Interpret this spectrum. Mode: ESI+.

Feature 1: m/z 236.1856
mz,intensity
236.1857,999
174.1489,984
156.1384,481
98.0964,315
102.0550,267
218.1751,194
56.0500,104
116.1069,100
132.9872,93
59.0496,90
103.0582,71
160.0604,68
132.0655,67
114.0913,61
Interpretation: The ion is C11H26NO4+. RT 0.4 min.
Peak formulas, by exact mass: 236.1857 precursor | 218.1751 C11H24NO3+ loss of H2O | 174.1489 C9H20NO2+ loss of C2H6O2 | 156.1384 C9H18NO+ loss of C2H8O3 | 116.1069 C6H14NO+ loss of C5H12O3 | 114.0913 C6H12NO+ loss of C5H14O3 | 102.0550 C4H8NO2+ loss of C7H18O2 | 98.0964 C6H12N+ loss of C5H14O4 | 59.0496 C3H7O+ loss of C8H19NO3 | 56.0500 C3H6N+ loss of C8H20O4

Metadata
Source: Homo sapiens
Acquired on: Q Exactive
Preparation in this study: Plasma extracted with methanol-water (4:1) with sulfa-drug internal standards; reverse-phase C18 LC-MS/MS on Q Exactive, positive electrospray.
Sample: extract: methanol-water (4:1); time: Visit1; clinical group: sleep deprivation; method: C18 positive mode Q Exactive; sampling clock time: 5:20; material: blood plasma
Project: ONR Primary - Human-Plasma
Tags: GNPS, metabolomics, sleep, humans
Accession: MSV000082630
